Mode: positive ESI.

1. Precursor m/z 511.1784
58.9848:6 74.9151:6 118.9912:8 186.1580:8 195.2132:7 216.0760:19[C11H13NaO3+•] 217.0831:20[C11H14NaO3+] 317.0834:107[C11H18NaO9+] 354.3829:7 480.1644:10 511.1778:999[C22H32NaO12+ precursor]
-> C22H32NaO12+; most likely C22H32O12 as [M+Na]+. No structure assigned. Retention time: 4.8 min.
Chance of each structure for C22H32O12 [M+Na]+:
CC=Cc1cc(OC)c(OC2OC(COC3OCC(O)C(O)C3O)C(O)C(O)C2O)c(OC)c1: 0.10
something else: 0.90

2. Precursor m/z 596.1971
62.0178:51 65.9334:61 69.0341:87[C4H5O+] 85.0288:999[C4H5O2+] 91.0394:74[C3H7O3+] 97.0289:153[C5H5O2+] 127.0385:404[C6H7O3+] 145.0492:688[C6H9O4+] 163.0600:128[C6H11O5+] 255.0647:915[C15H11O4+] 326.2021:73 501.9298:67
-> Composition C27H34NO14+; not identified further. Likely class: Anthracenes. Retention time: 5.1 min.

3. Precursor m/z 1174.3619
85.0287:407[C4H5O2+] 97.0287:118[C5H5O2+] 103.0165:49 127.0388:177[C6H7O3+] 145.0493:759[C6H9O4+] 163.0599:248[C6H11O5+] 168.7907:47 255.0645:999[C15H11O4+] 282.0807:57[C9H16NO9+] 325.1165:62 619.4314:52 747.0324:75[C30H19O23+] 772.8668:63
-> C54H64NO28+; most likely C27H30O14 as [2M+NH4]+. No structure assigned. Likely class: Flavonoids. This ion alone may not settle the call. Retention time: 5.1 min.

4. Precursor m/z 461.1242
299.0908:91[C17H15O5+] 373.1068:37 377.0992:38 383.0902:77[C24H15O5+ loss of C2H6O3] 401.1009:362[C24H17O6+ loss of C2H4O2] 404.0862:47 415.1165:45[C25H19O6+ loss of CH2O2] 418.1037:146[C24H18O7+•] 419.1111:496[C24H19O7+ loss of C2H2O] 425.1025:220[C26H17O6+ loss of 2 H2O] 428.0870:69 443.1114:954[C26H19O7+ loss of H2O] 446.0991:471[C25H18O8+•] 461.1221:999[C26H21O8+ precursor]
-> Composition C26H21O8+; not identified further. Retention time: 5.2 min.

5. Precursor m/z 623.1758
85.0291:30 401.1016:111[C24H17O6+] 405.1047:28 413.9945:29 415.1166:43[C25H19O6+] 418.1042:56 418.3360:27 419.1111:262[C24H19O7+] 425.0996:55 440.1009:33 443.1120:690[C26H19O7+] 443.1693:56[C24H27O8+] 446.0988:214[C25H18O8+•] 461.1221:999[C26H21O8+]
-> C32H31O13+; most likely C32H30O13 as [M+H]+. No structure assigned. Retention time: 5.3 min.

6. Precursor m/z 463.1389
231.0642:31 361.1050:47 385.1070:105[C24H17O5+ loss of C2H6O3] 399.1209:51 403.1162:263[C24H19O6+ loss of C2H4O2] 409.1064:108[C26H17O5+ loss of 3 H2O] 421.1252:180 427.1174:479[C26H19O6+ loss of 2 H2O] 430.1060:30 445.1277:841[C26H21O7+ loss of H2O] 445.1841:29 463.1379:999[C26H23O8+ precursor]
-> C26H23O8+; most likely C26H22O8 as [M+H]+. No structure assigned. Retention time: 5.3 min.
Chance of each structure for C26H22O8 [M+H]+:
CC(=O)c1c(C)c(-c2c(C)c(C(C)=O)c(O)c3c(O)cc(O)cc23)c2cc(O)cc(O)c2c1O: 0.46
something else: 0.54

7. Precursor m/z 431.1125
53.0662:29 96.0592:34 131.0703:44 143.0120:36 218.8689:40 269.0430:64 367.1461:94 370.7214:44 371.0915:52[C23H15O5+ loss of C2H4O2] 385.1540:105 413.0985:52 416.0883:999[C24H16O7+•] 431.1103:463[C25H19O7+ precursor]
-> Composition C25H19O7+; not identified further. This ion alone may not settle the call. Retention time: 5.4 min.

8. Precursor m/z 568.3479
111.0807:248[C7H11O+] 129.0915:94[C7H13O2+] 139.0757:83[C8H11O2+] 165.0909:64[C10H13O2+] 183.1024:49[C10H15O3+] 203.9370:41 251.7994:43 257.2922:45 339.1970:60 367.1905:54 385.2043:110 403.2136:155 497.2910:214[C30H41O6+ loss of H9NO3] 515.2994:999[C30H43O7+ loss of 2 H2O + NH3]
-> C30H50NO9+; most likely C30H46O9 as [M+NH4]+. No structure assigned. Retention time: 5.6 min.

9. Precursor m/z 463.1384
161.0598:25 225.1365:24 243.0668:22 377.7108:25 385.1073:122[C24H17O5+ loss of C2H6O3] 399.1224:62[C25H19O5+ loss of CH2O2 + H2O] 403.0695:33 403.1173:268[C24H19O6+ loss of C2H4O2] 408.6898:33 409.1051:113 421.1279:209[C24H21O7+ loss of C2H2O] 427.1167:541[C26H19O6+ loss of 2 H2O] 445.1279:855[C26H21O7+ loss of H2O] 463.1380:999[C26H23O8+ precursor]
-> C26H23O8+; most likely C26H22O8 as [M+H]+. No structure assigned. Retention time: 5.6 min.
Chance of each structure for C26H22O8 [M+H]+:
CC(=O)c1c(C)c(-c2c(C)c(C(C)=O)c(O)c3c(O)cc(O)cc23)c2cc(O)cc(O)c2c1O: 0.46
something else: 0.54

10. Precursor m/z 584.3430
111.0805:197[C7H11O+] 135.0805:156[C9H11O+] 139.0745:67[C8H11O2+] 163.0744:124 175.1104:83 221.1168:117[C13H17O3+] 275.1631:85[C17H23O3+] 337.6740:66 337.7439:63 394.7807:73 401.1944:68 419.2065:213 513.2836:202[C30H41O7+ loss of H9NO3] 531.2951:999[C30H43O8+ loss of 2 H2O + NH3]
-> C30H50NO10+; most likely C30H46O10 as [M+NH4]+. No structure assigned. Retention time: 5.7 min.

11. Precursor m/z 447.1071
229.0486:46[C13H9O4+] 359.0897:18 369.0752:19 383.0901:35 387.0856:80[C23H15O6+ loss of C2H4O2] 401.1022:52[C24H17O6+ loss of CH2O2] 404.0866:25 405.0963:86[C23H17O7+ loss of C2H2O] 411.0858:150[C25H15O6+ loss of 2 H2O] 414.0709:39 419.1114:28 429.0960:999[C25H17O7+ loss of H2O] 432.0828:281[C24H16O8+•] 447.1061:556[C25H19O8+ precursor]
-> C25H19O8+; most likely C25H18O8 as [M+H]+. No structure assigned. Retention time: 5.8 min.

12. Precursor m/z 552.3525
111.0807:145[C7H11O+] 129.0907:64[C7H13O2+] 139.0751:77[C8H11O2+] 165.0908:54[C10H13O2+] 187.1118:32 189.1272:37 315.1944:39 323.1985:39 341.2095:77 369.2050:127 387.2148:265 463.2820:49 481.2933:242[C30H41O5+ loss of H9NO3] 499.3043:999[C30H43O6+ loss of 2 H2O + NH3]
-> C30H50NO8+; most likely C30H46O8 as [M+NH4]+. No structure assigned. Retention time: 5.8 min.
Chance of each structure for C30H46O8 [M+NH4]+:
Cucurbitacin H, CC1(C)C(=O)C(O)CC2C1=CCC1C2(C)C(=O)CC2(C)C(C(C)(O)C(=O)CC(O)C(C)(C)O)C(O)CC12C: 0.14
something else: 0.86

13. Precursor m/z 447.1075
229.0492:34 377.1010:16 383.0907:31 387.0867:94[C23H15O6+ loss of C2H4O2] 393.0734:20 401.1008:50[C24H17O6+ loss of CH2O2] 404.0894:27 405.0951:60[C23H17O7+ loss of C2H2O] 411.0861:135[C25H15O6+ loss of 2 H2O] 414.0718:26 419.1137:21 429.0961:999[C25H17O7+ loss of H2O] 432.0831:273[C24H16O8+•] 447.1065:480[C25H19O8+ precursor]
-> C25H19O8+; most likely C25H18O8 as [M+H]+. No structure assigned. Retention time: 6.1 min.

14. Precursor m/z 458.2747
112.0394:76[C5H6NO2+] 121.1012:35 130.0497:47[C5H8NO3+] 154.0491:81[C7H8NO3+] 172.0601:361[C7H10NO4+] 174.0758:32 202.0704:40[C8H12NO5+] 226.1073:37 275.2003:117[C18H27O2+] 386.2317:160[C23H32NO4+ loss of H8O4] 404.2428:382[C23H34NO5+ loss of 3 H2O] 422.2528:494[C23H36NO6+ loss of 2 H2O] 440.2634:999[C23H38NO7+ loss of H2O] 458.2712:67[C23H40NO8+ precursor]
-> Best ion formula, uncertain: C23H40NO8+. Retention time: 6.2 min.

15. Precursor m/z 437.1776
95.0859:71[C7H11+] 122.0272:167[C3H8NO2S+] 151.1484:65[C11H19+] 153.9986:305[C3H8NO2S2+] 169.1592:55[C11H21O+] 177.9987:999[C5H8NO2S2+] 195.0256:369 214.1798:54[C12H24NO2+] 223.0200:932[C6H11N2O3S2+] 263.2987:48 266.1744:557[C15H24NO3+] 297.0387:53 419.1674:214[C18H31N2O5S2+ loss of H2O] 428.1577:49
-> C18H33N2O6S2+; most likely C18H32N2O6S2 as [M+H]+. No structure assigned. Likely class: Carboxylic acids and derivatives. Retention time: 6.3 min.

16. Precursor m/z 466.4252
62.0607:67[C2H8NO+] 85.0653:29[C5H9O+] 102.0916:45[C5H12NO+] 122.0957:12 123.1168:17 177.9775:12 241.0494:13 250.2403:14 309.2787:182[C20H37O2+] 326.3051:106[C20H40NO2+] 337.6609:21 337.6938:22 366.3359:586[C23H44NO2+] 466.4247:999[C29H56NO3+ precursor]
-> C29H56NO3+; most likely C29H55NO3 as [M+H]+. No structure assigned. Retention time: 7.5 min.
Chance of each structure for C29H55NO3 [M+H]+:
CCCCCCCCC=CCCCCCCCC(=O)OCCN1C(C)(C)CC(O)CC1(C)C (in silico): 0.17
something else: 0.83

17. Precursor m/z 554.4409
62.0608:18 81.0703:41[C6H9+] 102.0915:51[C5H12NO+] 115.0389:31 123.1168:213[C9H15+] 133.0492:14 191.1060:13 283.2628:152[C18H35O2+] 300.2885:24 340.3203:999[C21H42NO2+] 366.3355:47[C23H44NO2+] 422.3992:11 554.4412:393[C32H60NO6+ precursor]
-> Composition C32H60NO6+; not identified further. Retention time: 7.7 min.

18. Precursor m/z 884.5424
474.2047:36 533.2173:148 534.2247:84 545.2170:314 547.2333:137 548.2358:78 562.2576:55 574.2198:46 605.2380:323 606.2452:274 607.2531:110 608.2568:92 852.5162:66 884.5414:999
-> Not annotated. Retention time: 7.8 min.

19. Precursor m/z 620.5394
69.0705:270[C5H9+] 81.0703:468[C6H9+] 93.0703:46[C7H9+] 95.0858:177[C7H11+] 107.0856:94[C8H11+] 109.1014:97[C8H13+] 119.0857:46[C9H11+] 121.1011:152[C9H13+] 123.1166:46[C9H15+] 135.1173:52[C10H15+] 137.1321:87[C10H17+] 149.1324:45[C11H17+] 602.5255:49 620.5392:999[C42H70NO2+ precursor]
-> Formula only (level 4): ion C42H70NO2+; adduct uncertain. Retention time: 7.8 min.

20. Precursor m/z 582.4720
62.0607:23 81.0704:35 84.0815:13 102.0917:55[C5H12NO+] 115.0390:33 121.8822:10 123.1168:186[C9H15+] 311.2939:142[C20H39O2+] 328.3198:24 368.3516:999[C23H46NO2+] 394.3680:36 582.4719:450[C34H64NO6+ precursor]
-> Composition C34H64NO6+; not identified further. Retention time: 8.0 min.

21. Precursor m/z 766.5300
57.0706:111[C4H9+] 71.0862:271[C5H11+] 85.1015:194[C6H13+] 87.0444:252[C4H7O2+] 89.0600:999[C4H9O2+] 131.0703:125[C6H11O3+] 133.0857:789[C6H13O3+] 163.1119:67[C11H15O+] 165.0909:93[C10H13O2+] 175.0961:76[C8H15O4+] 177.1119:229[C8H17O4+] 195.0022:309 247.2052:222[C17H27O+] 291.2316:340[C19H31O2+]
-> Composition C39H76NO13+; not identified further. Retention time: 8.4 min.

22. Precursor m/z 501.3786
71.0860:281[C5H11+] 81.0703:404[C6H9+] 83.0859:270[C6H11+] 85.1015:268[C6H13+] 95.0859:483[C7H11+] 97.1014:310[C7H13+] 109.1011:350[C8H13+] 123.1169:272[C9H15+] 307.2997:408[C21H39O+] 335.2934:522[C22H39O2+] 371.3145:999[C22H43O4+] 409.3315:505[C25H45O4+ loss of C3H8O3] 427.3414:797[C25H47O5+ loss of C3H6O2] 501.3777:793[C28H53O7+ precursor]
-> Best formula C28H52O7 as [M+H]+; not identified further. Retention time: 8.5 min.

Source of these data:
Species: Phormium tenax
MS platform: Orbitrap Fusion
Setting: botanical garden, adult live plants
Material: stem
Title: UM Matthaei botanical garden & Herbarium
Tags: Plant peptides
